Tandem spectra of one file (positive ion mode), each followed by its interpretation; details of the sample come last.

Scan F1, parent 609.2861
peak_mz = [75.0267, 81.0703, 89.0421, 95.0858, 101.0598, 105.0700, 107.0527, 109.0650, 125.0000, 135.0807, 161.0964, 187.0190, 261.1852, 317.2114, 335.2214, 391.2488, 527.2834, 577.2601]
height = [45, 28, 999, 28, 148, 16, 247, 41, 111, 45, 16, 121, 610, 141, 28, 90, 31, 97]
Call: Unassigned. Eluted at 8.8 min.

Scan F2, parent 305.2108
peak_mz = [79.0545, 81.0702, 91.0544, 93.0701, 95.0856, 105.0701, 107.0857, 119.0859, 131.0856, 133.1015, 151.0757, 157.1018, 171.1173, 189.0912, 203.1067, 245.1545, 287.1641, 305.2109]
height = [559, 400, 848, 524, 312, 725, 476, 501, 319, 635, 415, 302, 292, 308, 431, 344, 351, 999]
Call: Ion formula C19H29O3+; adduct and structure open. Eluted at 8.8 min.
Fragment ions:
  79.0545 C6H7+
  81.0702 C6H9+
  91.0544 C7H7+
  93.0701 C7H9+
  95.0856 C7H11+
  105.0701 C8H9+
  107.0857 C8H11+
  119.0859 C9H11+
  131.0856 C10H11+
  133.1015 C10H13+
  151.0757 C9H11O2+
  157.1018 C12H13+
  171.1173 C13H15+
  189.0912 C12H13O2+
  203.1067 C13H15O2+
  245.1545 C16H21O2+ (C3H8O lost)
  305.2109 C19H29O3+ precursor

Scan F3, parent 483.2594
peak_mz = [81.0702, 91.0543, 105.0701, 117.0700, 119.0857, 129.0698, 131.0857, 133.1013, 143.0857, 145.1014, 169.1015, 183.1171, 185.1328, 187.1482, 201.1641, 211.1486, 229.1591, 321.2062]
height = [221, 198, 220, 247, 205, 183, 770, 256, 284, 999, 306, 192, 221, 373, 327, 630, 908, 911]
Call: Ion formula C25H39O9+; adduct and structure open. Eluted at 8.9 min.
Fragment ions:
  81.0702 C6H9+
  91.0543 C7H7+
  105.0701 C8H9+
  117.0700 C9H9+
  119.0857 C9H11+
  129.0698 C10H9+
  131.0857 C10H11+
  133.1013 C10H13+
  143.0857 C11H11+
  145.1014 C11H13+
  169.1015 C13H13+
  183.1171 C14H15+
  185.1328 C14H17+
  187.1482 C14H19+
  201.1641 C15H21+
  211.1486 C16H19+
  229.1591 C16H21O+
  321.2062 C19H29O4+

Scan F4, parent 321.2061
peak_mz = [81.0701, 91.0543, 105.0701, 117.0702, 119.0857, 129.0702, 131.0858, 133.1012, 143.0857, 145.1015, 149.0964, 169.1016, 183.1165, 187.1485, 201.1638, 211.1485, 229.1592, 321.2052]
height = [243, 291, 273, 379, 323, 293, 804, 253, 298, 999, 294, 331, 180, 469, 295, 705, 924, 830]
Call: Ion formula C19H29O4+; adduct and structure open. Eluted at 8.9 min.
Fragment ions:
  81.0701 C6H9+
  91.0543 C7H7+
  105.0701 C8H9+
  117.0702 C9H9+
  119.0857 C9H11+
  129.0702 C10H9+
  131.0858 C10H11+
  133.1012 C10H13+
  143.0857 C11H11+
  145.1015 C11H13+
  149.0964 C10H13O+
  169.1016 C13H13+
  187.1485 C14H19+
  201.1638 C15H21+
  211.1485 C16H19+
  229.1592 C16H21O+ (C3H8O3 lost)
  321.2052 C19H29O4+ precursor

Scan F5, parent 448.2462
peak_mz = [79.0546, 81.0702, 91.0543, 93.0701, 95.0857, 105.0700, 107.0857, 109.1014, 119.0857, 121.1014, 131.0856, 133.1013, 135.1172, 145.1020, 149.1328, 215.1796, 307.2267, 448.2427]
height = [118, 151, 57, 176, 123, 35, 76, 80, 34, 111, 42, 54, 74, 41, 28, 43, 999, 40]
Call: [M+H]+ of LPE 16:3, C21H38NO7P (rule-based lipid annotation). Eluted at 8.9 min.
Fragment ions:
  79.0546 C6H7+
  81.0702 C6H9+
  91.0543 C7H7+
  93.0701 C7H9+
  95.0857 C7H11+
  107.0857 C8H11+
  109.1014 C8H13+
  121.1014 C9H13+
  131.0856 C10H11+
  133.1013 C10H13+
  135.1172 C10H15+
  145.1020 C11H13+
  215.1796 C16H23+
  307.2267 C19H31O3+
  448.2427 C21H39NO7P+ precursor

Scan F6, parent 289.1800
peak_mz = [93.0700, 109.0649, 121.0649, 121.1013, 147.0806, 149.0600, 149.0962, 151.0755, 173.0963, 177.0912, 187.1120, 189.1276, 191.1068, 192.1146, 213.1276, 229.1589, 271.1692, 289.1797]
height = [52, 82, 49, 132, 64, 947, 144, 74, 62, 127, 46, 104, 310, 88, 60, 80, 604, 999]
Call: Ion formula C18H25O3+; adduct and structure open. Eluted at 9.0 min.
Fragment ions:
  93.0700 C7H9+
  109.0649 C7H9O+
  121.0649 C8H9O+
  121.1013 C9H13+
  147.0806 C10H11O+
  149.0600 C9H9O2+
  149.0962 C10H13O+
  151.0755 C9H11O2+
  173.0963 C12H13O+
  177.0912 C11H13O2+
  187.1120 C13H15O+
  189.1276 C13H17O+
  191.1068 C12H15O2+ (C6H10O lost)
  213.1276 C15H17O+ (C3H8O2 lost)
  229.1589 C16H21O+ (C2H4O2 lost)
  271.1692 C18H23O2+ (H2O lost)
  289.1797 C18H25O3+ precursor

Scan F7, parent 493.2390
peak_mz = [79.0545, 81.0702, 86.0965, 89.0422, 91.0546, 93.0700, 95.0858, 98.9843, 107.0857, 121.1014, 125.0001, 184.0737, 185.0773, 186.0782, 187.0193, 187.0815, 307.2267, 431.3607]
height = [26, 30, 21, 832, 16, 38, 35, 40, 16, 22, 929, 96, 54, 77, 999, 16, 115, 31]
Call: Not annotated. Eluted at 9.0 min.

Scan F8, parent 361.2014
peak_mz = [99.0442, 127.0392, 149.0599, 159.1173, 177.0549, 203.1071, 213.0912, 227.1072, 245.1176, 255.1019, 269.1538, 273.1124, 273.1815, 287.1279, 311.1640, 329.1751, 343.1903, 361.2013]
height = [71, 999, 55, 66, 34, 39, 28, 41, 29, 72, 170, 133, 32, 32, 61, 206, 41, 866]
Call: Ion formula C21H29O5+; adduct and structure open. Eluted at 9.0 min.
Fragment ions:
  99.0442 C5H7O2+
  127.0392 C6H7O3+
  149.0599 C9H9O2+
  159.1173 C12H15+
  227.1072 C15H15O2+
  269.1538 C18H21O2+ (C3H8O3 lost)
  273.1124 C16H17O4+ (C5H12O lost)
  311.1640 C20H23O3+ (CH6O2 lost)
  329.1751 C20H25O4+ (CH4O lost)
  343.1903 C21H27O4+ (H2O lost)
  361.2013 C21H29O5+ precursor

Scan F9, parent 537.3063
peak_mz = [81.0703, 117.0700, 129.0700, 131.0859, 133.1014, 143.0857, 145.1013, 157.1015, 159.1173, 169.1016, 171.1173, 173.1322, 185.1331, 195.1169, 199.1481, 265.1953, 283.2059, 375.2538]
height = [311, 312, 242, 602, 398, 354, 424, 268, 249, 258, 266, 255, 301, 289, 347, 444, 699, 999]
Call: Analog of (1alpha,2alpha,3beta,5xi,9xi,13xi,14xi,18xi)-1,2,3,22,23,29-Hexahydroxy-13,27-cycloolean-11-en-28-oic acid (CC1(CO)CC(O)C2(C(=O)O)CCC34CC3(C=CC3C5(C)C(O)C(O)C(O)C(C)(CO)C5CCC34C)C2C1); mass difference +1.9793, +O -CH2. (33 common, 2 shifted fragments) So [M+H]+ of C29H44O9. Treat the relationship as a lead only. Eluted at 9.0 min.
Fragment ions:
  81.0703 C6H9+
  117.0700 C9H9+
  129.0700 C10H9+
  131.0859 C10H11+
  133.1014 C10H13+
  143.0857 C11H11+
  145.1013 C11H13+
  157.1015 C12H13+
  159.1173 C12H15+
  169.1016 C13H13+
  171.1173 C13H15+
  173.1322 C13H17+
  185.1331 C14H17+
  195.1169 C15H15+
  199.1481 C15H19+

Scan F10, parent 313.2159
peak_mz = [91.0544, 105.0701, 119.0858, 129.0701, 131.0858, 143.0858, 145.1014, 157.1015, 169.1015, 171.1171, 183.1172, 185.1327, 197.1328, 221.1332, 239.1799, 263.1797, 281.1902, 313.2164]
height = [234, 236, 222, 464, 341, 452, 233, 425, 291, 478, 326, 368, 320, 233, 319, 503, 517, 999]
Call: Ion formula C21H29O2+; adduct and structure open. Eluted at 9.1 min.
Fragment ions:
  91.0544 C7H7+
  105.0701 C8H9+
  119.0858 C9H11+
  129.0701 C10H9+
  131.0858 C10H11+
  143.0858 C11H11+
  145.1014 C11H13+
  157.1015 C12H13+
  169.1015 C13H13+
  171.1171 C13H15+
  183.1172 C14H15+
  185.1327 C14H17+
  197.1328 C15H17+
  239.1799 C18H23+ (C3H6O2 lost)
  263.1797 C20H23+ (CH6O2 lost)
  281.1902 C20H25O+ (CH4O lost)
  313.2164 C21H29O2+ precursor

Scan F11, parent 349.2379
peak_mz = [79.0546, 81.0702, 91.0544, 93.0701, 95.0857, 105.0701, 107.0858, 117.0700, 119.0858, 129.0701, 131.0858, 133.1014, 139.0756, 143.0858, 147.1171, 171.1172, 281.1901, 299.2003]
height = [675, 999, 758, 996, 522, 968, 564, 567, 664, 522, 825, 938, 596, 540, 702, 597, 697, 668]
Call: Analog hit: terpestacin | CC1=CCC2(C)C(=O)C(=O)C(=C(C)CO)C2CCC(C)C(O)CCC(C)=CCC1 | [M+H]+ | delta -54.0470 | -C4H6. 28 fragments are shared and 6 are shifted. Likely C21H32O4, observed as [M+H]+. The formula is firmer than the structure. Eluted at 9.1 min.
Fragment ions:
  79.0546 C6H7+
  81.0702 C6H9+
  91.0544 C7H7+
  93.0701 C7H9+
  95.0857 C7H11+
  105.0701 C8H9+
  107.0858 C8H11+
  117.0700 C9H9+
  119.0858 C9H11+
  129.0701 C10H9+
  131.0858 C10H11+
  133.1014 C10H13+
  143.0858 C11H11+
  147.1171 C11H15+
  171.1172 C13H15+

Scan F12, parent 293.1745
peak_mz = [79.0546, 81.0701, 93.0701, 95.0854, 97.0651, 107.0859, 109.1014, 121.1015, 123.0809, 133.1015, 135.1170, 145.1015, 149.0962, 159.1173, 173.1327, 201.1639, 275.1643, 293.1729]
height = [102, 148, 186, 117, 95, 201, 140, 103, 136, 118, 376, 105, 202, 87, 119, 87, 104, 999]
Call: No confident match or formula. Eluted at 9.1 min.

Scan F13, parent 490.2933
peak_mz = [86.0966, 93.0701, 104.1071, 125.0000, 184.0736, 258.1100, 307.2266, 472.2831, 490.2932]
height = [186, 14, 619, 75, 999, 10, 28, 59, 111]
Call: lysophosphatidylcholine; LPC 16:3; C24H44NO7P; [M+H]+. Eluted at 9.2 min.
Fragment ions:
  86.0966 C5H12N+
  104.1071 C5H14NO+
  125.0000 C2H6O4P+
  184.0736 C5H15NO4P+
  472.2831 C24H43NO6P+ (H2O lost)
  490.2932 C24H45NO7P+ precursor

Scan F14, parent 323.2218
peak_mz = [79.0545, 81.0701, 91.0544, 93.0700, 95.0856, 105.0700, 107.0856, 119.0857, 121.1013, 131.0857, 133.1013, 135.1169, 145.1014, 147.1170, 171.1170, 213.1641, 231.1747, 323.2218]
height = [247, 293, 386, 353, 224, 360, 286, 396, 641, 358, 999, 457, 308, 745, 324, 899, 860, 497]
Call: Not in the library, but it fragments like Dihydrotestosterone (CC12CCC3C(CCC4CC(=O)CCC43C)C1CCC2O) offset by +31.9898 = +O2. (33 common, 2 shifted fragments) Formula C19H30O4, [M+H]+. The link is tentative. Eluted at 9.2 min.
Fragment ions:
  79.0545 C6H7+
  81.0701 C6H9+
  91.0544 C7H7+
  93.0700 C7H9+
  95.0856 C7H11+
  105.0700 C8H9+
  107.0856 C8H11+
  119.0857 C9H11+
  121.1013 C9H13+
  131.0857 C10H11+
  133.1013 C10H13+
  135.1169 C10H15+
  145.1014 C11H13+
  147.1170 C11H15+
  171.1170 C13H15+
  213.1641 C16H21+
  323.2218 C19H31O4+ precursor

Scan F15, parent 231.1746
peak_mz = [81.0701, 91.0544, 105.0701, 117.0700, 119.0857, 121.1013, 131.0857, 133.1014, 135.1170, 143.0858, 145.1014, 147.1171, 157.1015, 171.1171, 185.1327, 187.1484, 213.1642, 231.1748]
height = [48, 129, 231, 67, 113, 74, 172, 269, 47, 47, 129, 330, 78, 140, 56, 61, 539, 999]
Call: Ion formula C16H23O+; adduct and structure open. Eluted at 9.2 min.
Fragment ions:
  81.0701 C6H9+
  91.0544 C7H7+
  105.0701 C8H9+
  117.0700 C9H9+
  119.0857 C9H11+
  121.1013 C9H13+
  131.0857 C10H11+
  133.1014 C10H13+ (C6H10O lost)
  135.1170 C10H15+ (C6H8O lost)
  143.0858 C11H11+ (C5H12O lost)
  145.1014 C11H13+ (C5H10O lost)
  147.1171 C11H15+ (C5H8O lost)
  157.1015 C12H13+ (C4H10O lost)
  171.1171 C13H15+ (C3H8O lost)
  185.1327 C14H17+ (C2H6O lost)
  187.1484 C14H19+ (C2H4O lost)
  213.1642 C16H21+ (H2O lost)
  231.1748 C16H23O+ precursor

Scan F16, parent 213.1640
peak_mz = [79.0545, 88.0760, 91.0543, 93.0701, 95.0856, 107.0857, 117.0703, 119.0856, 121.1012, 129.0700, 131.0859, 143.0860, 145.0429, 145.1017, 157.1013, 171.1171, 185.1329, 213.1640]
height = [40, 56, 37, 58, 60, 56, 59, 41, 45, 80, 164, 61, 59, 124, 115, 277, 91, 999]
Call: Ion formula C16H21+; adduct and structure open. Eluted at 9.2 min.
Fragment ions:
  79.0545 C6H7+
  91.0543 C7H7+
  93.0701 C7H9+
  95.0856 C7H11+
  107.0857 C8H11+
  117.0703 C9H9+ (C7H12 lost)
  119.0856 C9H11+ (C7H10 lost)
  121.1012 C9H13+ (C7H8 lost)
  129.0700 C10H9+ (C6H12 lost)
  131.0859 C10H11+ (C6H10 lost)
  143.0860 C11H11+ (C5H10 lost)
  145.1017 C11H13+ (C5H8 lost)
  157.1013 C12H13+ (C4H8 lost)
  171.1171 C13H15+ (C3H6 lost)
  185.1329 C14H17+ (C2H4 lost)
  213.1640 C16H21+ precursor

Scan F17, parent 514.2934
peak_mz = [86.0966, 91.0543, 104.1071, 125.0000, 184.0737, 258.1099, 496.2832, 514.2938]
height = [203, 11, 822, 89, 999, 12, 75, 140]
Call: Level 3: LPC 18:5 | C26H44NO7P | [M+H]+. Double-bond position and branching are not determined. Eluted at 9.3 min.
Fragment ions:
  86.0966 C5H12N+
  104.1071 C5H14NO+
  125.0000 C2H6O4P+
  184.0737 C5H15NO4P+
  496.2832 C26H43NO6P+ (H2O lost)
  514.2938 C26H45NO7P+ precursor

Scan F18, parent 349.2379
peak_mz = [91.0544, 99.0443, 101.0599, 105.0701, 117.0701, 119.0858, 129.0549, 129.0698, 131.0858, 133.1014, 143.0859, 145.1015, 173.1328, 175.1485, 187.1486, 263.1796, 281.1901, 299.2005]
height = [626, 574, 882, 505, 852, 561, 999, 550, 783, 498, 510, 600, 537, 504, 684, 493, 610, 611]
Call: Ion formula C21H33O4+; adduct and structure open. Eluted at 9.3 min.
Fragment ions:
  91.0544 C7H7+
  99.0443 C5H7O2+
  101.0599 C5H9O2+
  105.0701 C8H9+
  117.0701 C9H9+
  119.0858 C9H11+
  129.0549 C6H9O3+
  129.0698 C10H9+
  131.0858 C10H11+
  133.1014 C10H13+
  143.0859 C11H11+
  145.1015 C11H13+
  173.1328 C13H17+
  175.1485 C13H19+
  187.1486 C14H19+
  263.1796 C20H23+ (CH10O4 lost)
  281.1901 C20H25O+ (CH8O3 lost)
  299.2005 C20H27O2+ (CH6O2 lost)

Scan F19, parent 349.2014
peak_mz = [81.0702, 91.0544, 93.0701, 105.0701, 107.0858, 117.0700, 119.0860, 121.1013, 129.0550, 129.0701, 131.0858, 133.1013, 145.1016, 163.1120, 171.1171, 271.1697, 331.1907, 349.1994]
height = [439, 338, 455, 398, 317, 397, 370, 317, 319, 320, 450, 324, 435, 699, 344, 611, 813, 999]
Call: C20H29O5+; most likely C20H28O5 as [M+H]+. No structure assigned. Eluted at 9.4 min.
Fragment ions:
  81.0702 C6H9+
  91.0544 C7H7+
  93.0701 C7H9+
  105.0701 C8H9+
  107.0858 C8H11+
  117.0700 C9H9+
  119.0860 C9H11+
  121.1013 C9H13+
  129.0550 C6H9O3+
  129.0701 C10H9+
  131.0858 C10H11+
  133.1013 C10H13+
  145.1016 C11H13+
  163.1120 C11H15O+
  171.1171 C13H15+
  271.1697 C18H23O2+ (C2H6O3 lost)
  331.1907 C20H27O4+ (H2O lost)
  349.1994 C20H29O5+ precursor

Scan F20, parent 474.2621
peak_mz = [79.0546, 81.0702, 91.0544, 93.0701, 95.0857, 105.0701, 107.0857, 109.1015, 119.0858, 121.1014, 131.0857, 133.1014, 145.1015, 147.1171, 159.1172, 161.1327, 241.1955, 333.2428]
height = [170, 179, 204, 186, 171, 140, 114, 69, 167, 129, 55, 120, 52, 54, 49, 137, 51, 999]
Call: Level 3: LPE 18:4 | C23H40NO7P | [M+H]+. Eluted at 9.4 min.
Fragment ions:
  79.0546 C6H7+
  81.0702 C6H9+
  91.0544 C7H7+
  93.0701 C7H9+
  95.0857 C7H11+
  105.0701 C8H9+
  107.0857 C8H11+
  109.1015 C8H13+
  119.0858 C9H11+
  121.1014 C9H13+
  131.0857 C10H11+
  133.1014 C10H13+
  145.1015 C11H13+
  147.1171 C11H15+
  159.1172 C12H15+
  161.1327 C12H17+
  241.1955 C18H25+
  333.2428 C21H33O3+

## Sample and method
Sample origin: Pseudo-nitzschia delicatissima
Mass spectrometer: Q-Exactive
Sample metadata: material: culture dissolved organic matter; extract: unfiltered
Data set: Pseudonitzschia Metabolomes
Tags: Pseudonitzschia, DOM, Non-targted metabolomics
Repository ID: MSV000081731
